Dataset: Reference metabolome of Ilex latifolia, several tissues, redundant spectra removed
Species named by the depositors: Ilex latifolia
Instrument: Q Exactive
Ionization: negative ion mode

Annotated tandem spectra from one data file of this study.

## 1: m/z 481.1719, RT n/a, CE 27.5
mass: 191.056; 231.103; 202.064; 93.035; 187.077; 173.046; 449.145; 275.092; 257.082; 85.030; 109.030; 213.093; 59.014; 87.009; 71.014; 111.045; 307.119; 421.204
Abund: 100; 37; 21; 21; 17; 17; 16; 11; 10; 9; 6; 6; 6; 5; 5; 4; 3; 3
annotation: C7H11O6-; C14H15O3-; C12H10O3-•; C6H5O-; C12H11O2-; C7H9O5-; C22H25O10- (CH4O lost); C15H15O5-; C15H13O4-; C4H5O2-; C6H5O2-; C14H13O2-; C2H3O2-; C3H3O3-; C3H3O2-; C6H7O2-; -; -
-> Ion C23H29O11-, likely [M-H]- of C23H30O11; structure open. Likely class: Organooxygen compounds. Confidence 0.97.

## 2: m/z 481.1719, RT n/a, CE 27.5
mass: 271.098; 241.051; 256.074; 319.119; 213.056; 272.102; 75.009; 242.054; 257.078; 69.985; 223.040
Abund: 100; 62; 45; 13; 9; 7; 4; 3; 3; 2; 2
annotation: C16H15O4-; C14H9O4-; C15H12O4-•; C17H19O6-; C13H9O3-; -; -; -; -; -; -
-> Ion C23H29O11-, likely [M-H]- of C23H30O11; structure open. Likely class: Stilbenes. Confidence 0.92.
Structure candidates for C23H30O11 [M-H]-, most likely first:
COc1cc(C(CO)C(O)c2ccc(OC3OC(CO)C(O)C(O)C3O)c(OC)c2)ccc1O (0.19)
COc1cc(C(O)C(CO)c2ccc(OC3OC(CO)C(O)C(O)C3O)c(OC)c2)ccc1O (in silico) (0.07)
none of these (0.74)

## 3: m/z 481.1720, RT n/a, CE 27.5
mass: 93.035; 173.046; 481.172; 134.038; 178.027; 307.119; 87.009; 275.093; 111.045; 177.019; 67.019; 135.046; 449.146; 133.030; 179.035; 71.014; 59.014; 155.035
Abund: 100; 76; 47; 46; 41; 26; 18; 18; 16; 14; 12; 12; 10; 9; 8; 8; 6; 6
annotation: C6H5O-; C7H9O5-; C23H29O11- (precursor); C8H6O2-•; C9H6O4-•; C16H19O6-; C3H3O3-; C15H15O5-; C6H7O2-; C9H5O4-; C4H3O-; C8H7O2-; C22H25O10- (CH4O lost); C8H5O2-; C9H7O4-; C3H3O2-; C2H3O2-; C7H7O4-
-> The ion is C23H29O11-. Likely class: Organooxygen compounds. Confidence 0.95.

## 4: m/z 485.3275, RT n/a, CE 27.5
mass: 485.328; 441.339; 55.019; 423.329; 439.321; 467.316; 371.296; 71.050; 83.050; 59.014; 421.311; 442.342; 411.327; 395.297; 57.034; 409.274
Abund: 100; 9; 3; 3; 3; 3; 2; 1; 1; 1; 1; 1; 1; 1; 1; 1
annotation: C30H45O5- (precursor); C29H45O3- (CO2 lost); C3H3O-; -; -; -; C25H39O2-; C4H7O-; C5H7O-; C2H3O2-; C29H41O2- (CH2O2 + H2O lost); -; C28H43O2- (C2H2O3 lost); C27H39O2- (C3H6O3 lost); C3H5O-; -
-> The ion is C30H45O5-. Confidence 1.00.

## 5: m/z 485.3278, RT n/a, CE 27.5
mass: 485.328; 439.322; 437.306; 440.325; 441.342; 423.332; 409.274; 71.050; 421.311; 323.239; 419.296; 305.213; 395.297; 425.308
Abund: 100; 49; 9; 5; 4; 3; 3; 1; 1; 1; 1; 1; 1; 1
annotation: C30H45O5- (precursor); C29H43O3- (CH2O2 lost); C29H41O3- (CH4O2 lost); -; -; -; -; -; -; -; -; -; -; -
-> The ion is C30H45O5-. Likely class: Prenol lipids. Confidence 1.00.
